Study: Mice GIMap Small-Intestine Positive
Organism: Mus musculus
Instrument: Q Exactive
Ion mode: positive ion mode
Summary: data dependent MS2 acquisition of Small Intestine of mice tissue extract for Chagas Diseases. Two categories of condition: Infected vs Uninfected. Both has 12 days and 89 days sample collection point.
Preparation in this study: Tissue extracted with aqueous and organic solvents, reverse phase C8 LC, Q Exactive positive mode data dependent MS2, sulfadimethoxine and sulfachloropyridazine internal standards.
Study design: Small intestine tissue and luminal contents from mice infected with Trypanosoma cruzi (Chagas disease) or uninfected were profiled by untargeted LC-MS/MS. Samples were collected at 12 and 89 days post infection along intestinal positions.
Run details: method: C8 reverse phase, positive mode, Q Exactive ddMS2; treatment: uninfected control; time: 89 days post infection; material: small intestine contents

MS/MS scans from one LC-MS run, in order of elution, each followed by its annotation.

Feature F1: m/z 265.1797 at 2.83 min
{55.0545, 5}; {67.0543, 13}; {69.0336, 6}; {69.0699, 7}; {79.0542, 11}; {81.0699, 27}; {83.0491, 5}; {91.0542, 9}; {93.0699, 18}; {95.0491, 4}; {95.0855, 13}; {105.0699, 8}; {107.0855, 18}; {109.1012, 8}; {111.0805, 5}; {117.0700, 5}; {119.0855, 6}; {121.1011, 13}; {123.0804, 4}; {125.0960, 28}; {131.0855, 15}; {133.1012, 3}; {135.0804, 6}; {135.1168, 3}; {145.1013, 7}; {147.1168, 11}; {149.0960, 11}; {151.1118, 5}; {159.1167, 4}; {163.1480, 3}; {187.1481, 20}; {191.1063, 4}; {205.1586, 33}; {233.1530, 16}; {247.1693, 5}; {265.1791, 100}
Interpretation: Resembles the [M+H-H2O]+ spectrum of FA 18:3;O2 (m/z 293.2111); the precursor differs by -C2H4. Ion formula C16H25O3+. The scaffold is a hypothesis.
Peak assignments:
55.0545: C4H7+
67.0543: C5H7+
69.0336: C4H5O+
69.0699: C5H9+
79.0542: C6H7+
81.0699: C6H9+
83.0491: C5H7O+
91.0542: C7H7+
93.0699: C7H9+
95.0491: C6H7O+
95.0855: C7H11+
105.0699: C8H9+
107.0855: C8H11+
109.1012: C8H13+
111.0805: C7H11O+
117.0700: C9H9+
119.0855: C9H11+
121.1011: C9H13+
123.0804: C8H11O+
125.0960: C8H13O+
131.0855: C10H11+
133.1012: C10H13+
135.0804: C9H11O+
135.1168: C10H15+
145.1013: C11H13+
147.1168: C11H15+
149.0960: C10H13O+
151.1118: C10H15O+
159.1167: C12H15+
247.1693: C16H23O2+ loss of H2O
265.1791: C16H25O3+ precursor

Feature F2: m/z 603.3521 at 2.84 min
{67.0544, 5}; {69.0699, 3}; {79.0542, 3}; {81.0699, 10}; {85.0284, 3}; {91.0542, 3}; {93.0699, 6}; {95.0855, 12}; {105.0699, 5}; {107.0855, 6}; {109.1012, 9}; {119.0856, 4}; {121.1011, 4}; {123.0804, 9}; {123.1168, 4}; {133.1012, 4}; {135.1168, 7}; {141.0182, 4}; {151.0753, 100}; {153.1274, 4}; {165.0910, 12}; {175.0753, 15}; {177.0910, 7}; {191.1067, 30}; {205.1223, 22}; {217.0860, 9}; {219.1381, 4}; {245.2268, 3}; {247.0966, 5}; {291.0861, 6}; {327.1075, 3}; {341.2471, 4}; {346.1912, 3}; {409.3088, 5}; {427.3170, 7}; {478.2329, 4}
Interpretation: Ion formula C34H51O9+; adduct and structure open.
Peak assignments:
67.0544: C5H7+
81.0699: C6H9+
93.0699: C7H9+
95.0855: C7H11+
105.0699: C8H9+
107.0855: C8H11+
109.1012: C8H13+
119.0856: C9H11+
121.1011: C9H13+
123.0804: C8H11O+
135.1168: C10H15+
151.0753: C9H11O2+
165.0910: C10H13O2+
175.0753: C11H11O2+
177.0910: C11H13O2+
191.1067: C12H15O2+
205.1223: C13H17O2+
217.0860: C13H13O3+
219.1381: C14H19O2+
247.0966: C14H15O4+
291.0861: C15H15O6+
409.3088: C28H41O2+

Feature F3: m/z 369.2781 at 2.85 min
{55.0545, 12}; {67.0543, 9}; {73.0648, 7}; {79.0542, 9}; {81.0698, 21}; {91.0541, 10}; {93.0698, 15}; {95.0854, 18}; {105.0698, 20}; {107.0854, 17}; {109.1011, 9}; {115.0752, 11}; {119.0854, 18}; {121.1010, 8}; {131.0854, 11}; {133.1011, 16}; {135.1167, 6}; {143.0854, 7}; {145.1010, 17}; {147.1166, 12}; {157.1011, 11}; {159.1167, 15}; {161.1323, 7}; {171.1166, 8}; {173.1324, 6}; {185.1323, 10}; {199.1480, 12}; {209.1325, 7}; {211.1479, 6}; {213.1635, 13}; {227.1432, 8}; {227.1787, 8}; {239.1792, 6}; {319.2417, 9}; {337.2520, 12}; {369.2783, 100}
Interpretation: Ion formula C25H37O2+; adduct and structure open.
Peak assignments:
55.0545: C4H7+
67.0543: C5H7+
73.0648: C4H9O+
79.0542: C6H7+
81.0698: C6H9+
91.0541: C7H7+
93.0698: C7H9+
95.0854: C7H11+
105.0698: C8H9+
107.0854: C8H11+
109.1011: C8H13+
115.0752: C6H11O2+
119.0854: C9H11+
121.1010: C9H13+
131.0854: C10H11+
133.1011: C10H13+
135.1167: C10H15+
143.0854: C11H11+
145.1010: C11H13+
147.1166: C11H15+
157.1011: C12H13+
159.1167: C12H15+
161.1323: C12H17+
171.1166: C13H15+
173.1324: C13H17+
185.1323: C14H17+
199.1480: C15H19+
209.1325: C16H17+
211.1479: C16H19+
213.1635: C16H21+
227.1432: C16H19O+
227.1787: C17H23+
239.1792: C18H23+
319.2417: C24H31+ loss of CH6O2
337.2520: C24H33O+ loss of CH4O
369.2783: C25H37O2+ precursor

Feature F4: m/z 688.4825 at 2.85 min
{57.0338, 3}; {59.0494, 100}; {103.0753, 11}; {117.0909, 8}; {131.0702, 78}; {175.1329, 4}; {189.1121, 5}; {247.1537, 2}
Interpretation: Ion C33H70NO13+, likely [M+NH4]+ of C33H66O13; structure open.
Peak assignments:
59.0494: C3H7O+
103.0753: C5H11O2+
117.0909: C6H13O2+
131.0702: C6H11O3+
175.1329: C9H19O3+
189.1121: C9H17O4+
Chance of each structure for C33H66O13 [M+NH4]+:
CC(O)COC(C)COC(C)COC(C)COC(C)COC(C)COC(C)COC(C)COC(C)COC(C)COC(C)C(=O)O (in silico) 0.10
CC(O)COC(C)COC(C)COC(C)COC(C)COC(C)COC(C)COC(C)COC(C)COC(C)COCCC(=O)O 0.08
not listed 0.82

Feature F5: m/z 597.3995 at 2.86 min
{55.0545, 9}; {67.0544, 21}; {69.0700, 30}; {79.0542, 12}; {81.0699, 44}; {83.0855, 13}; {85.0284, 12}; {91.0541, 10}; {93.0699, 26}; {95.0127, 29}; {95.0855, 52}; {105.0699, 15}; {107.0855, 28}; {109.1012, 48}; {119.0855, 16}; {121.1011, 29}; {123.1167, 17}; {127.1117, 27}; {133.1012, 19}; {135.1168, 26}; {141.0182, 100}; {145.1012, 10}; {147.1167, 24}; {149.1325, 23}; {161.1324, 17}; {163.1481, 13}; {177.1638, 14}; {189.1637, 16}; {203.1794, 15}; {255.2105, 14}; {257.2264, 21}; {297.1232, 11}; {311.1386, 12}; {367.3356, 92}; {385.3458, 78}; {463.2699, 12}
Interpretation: Ion C33H57O9+, likely [M+H]+ of C33H56O9; structure open.
Peak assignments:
55.0545: C4H7+
67.0544: C5H7+
69.0700: C5H9+
79.0542: C6H7+
81.0699: C6H9+
83.0855: C6H11+
85.0284: C4H5O2+
91.0541: C7H7+
93.0699: C7H9+
95.0127: C5H3O2+
95.0855: C7H11+
105.0699: C8H9+
107.0855: C8H11+
109.1012: C8H13+
119.0855: C9H11+
121.1011: C9H13+
123.1167: C9H15+
127.1117: C8H15O+
133.1012: C10H13+
135.1168: C10H15+
141.0182: C6H5O4+
145.1012: C11H13+
147.1167: C11H15+
149.1325: C11H17+
161.1324: C12H17+
163.1481: C12H19+
177.1638: C13H21+
189.1637: C14H21+
203.1794: C15H23+
255.2105: C19H27+
257.2264: C19H29+
367.3356: C27H43+
385.3458: C27H45O+

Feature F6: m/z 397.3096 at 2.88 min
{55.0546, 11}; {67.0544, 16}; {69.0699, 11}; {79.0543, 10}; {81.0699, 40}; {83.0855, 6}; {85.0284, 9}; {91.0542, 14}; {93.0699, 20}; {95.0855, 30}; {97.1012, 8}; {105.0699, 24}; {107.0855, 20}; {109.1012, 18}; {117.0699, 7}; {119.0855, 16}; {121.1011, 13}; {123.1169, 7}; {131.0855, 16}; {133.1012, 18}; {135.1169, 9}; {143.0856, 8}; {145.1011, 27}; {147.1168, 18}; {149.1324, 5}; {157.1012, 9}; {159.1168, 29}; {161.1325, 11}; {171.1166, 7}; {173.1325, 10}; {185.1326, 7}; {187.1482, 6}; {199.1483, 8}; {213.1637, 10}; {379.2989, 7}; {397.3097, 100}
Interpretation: Ion formula C27H41O2+; adduct and structure open.
Peak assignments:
55.0546: C4H7+
67.0544: C5H7+
69.0699: C5H9+
79.0543: C6H7+
81.0699: C6H9+
83.0855: C6H11+
85.0284: C4H5O2+
91.0542: C7H7+
93.0699: C7H9+
95.0855: C7H11+
97.1012: C7H13+
105.0699: C8H9+
107.0855: C8H11+
109.1012: C8H13+
117.0699: C9H9+
119.0855: C9H11+
121.1011: C9H13+
123.1169: C9H15+
131.0855: C10H11+
133.1012: C10H13+
135.1169: C10H15+
143.0856: C11H11+
145.1011: C11H13+
147.1168: C11H15+
149.1324: C11H17+
157.1012: C12H13+
159.1168: C12H15+
161.1325: C12H17+
171.1166: C13H15+
173.1325: C13H17+
185.1326: C14H17+
187.1482: C14H19+
199.1483: C15H19+
213.1637: C16H21+
379.2989: C27H39O+ loss of H2O
397.3097: C27H41O2+ precursor

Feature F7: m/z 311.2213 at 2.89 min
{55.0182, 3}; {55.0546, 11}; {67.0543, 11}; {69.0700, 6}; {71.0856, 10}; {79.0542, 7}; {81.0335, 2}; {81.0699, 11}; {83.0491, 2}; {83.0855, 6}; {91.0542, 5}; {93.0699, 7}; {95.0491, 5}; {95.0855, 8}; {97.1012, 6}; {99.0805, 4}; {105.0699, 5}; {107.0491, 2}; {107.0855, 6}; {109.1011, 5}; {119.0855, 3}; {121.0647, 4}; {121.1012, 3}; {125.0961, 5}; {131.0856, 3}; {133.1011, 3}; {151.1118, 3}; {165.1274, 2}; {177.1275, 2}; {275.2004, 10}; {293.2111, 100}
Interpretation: Ion formula C18H31O4+; adduct and structure open.
Peak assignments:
55.0546: C4H7+
67.0543: C5H7+
69.0700: C5H9+
71.0856: C5H11+
79.0542: C6H7+
81.0699: C6H9+
83.0855: C6H11+
91.0542: C7H7+
93.0699: C7H9+
95.0491: C6H7O+
95.0855: C7H11+
97.1012: C7H13+
105.0699: C8H9+
107.0855: C8H11+
109.1011: C8H13+
125.0961: C8H13O+
275.2004: C18H27O2+ loss of 2 H2O
293.2111: C18H29O3+ loss of H2O

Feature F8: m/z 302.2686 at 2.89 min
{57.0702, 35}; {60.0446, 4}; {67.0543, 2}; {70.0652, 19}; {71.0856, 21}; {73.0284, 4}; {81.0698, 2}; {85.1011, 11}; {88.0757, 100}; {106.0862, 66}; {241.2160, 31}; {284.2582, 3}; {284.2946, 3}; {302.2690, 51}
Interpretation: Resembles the [M+H]+ spectrum of Lauryl diethanolamide (CCCCCCCCCCCC(=O)N(CCO)CCO, m/z 288.2533); the precursor differs by +CH2. That gives C17H35NO3 ([M+H]+). Reads as one more CH2 (methylated form or homolog). The link is tentative.
Peak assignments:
57.0702: C4H9+
60.0446: C2H6NO+
67.0543: C5H7+
70.0652: C4H8N+
71.0856: C5H11+
73.0284: C3H5O2+
81.0698: C6H9+
85.1011: C6H13+
88.0757: C4H10NO+
106.0862: C4H12NO2+
241.2160: C15H29O2+ loss of C2H7NO
284.2582: C17H34NO2+ loss of H2O
302.2690: C17H36NO3+ precursor
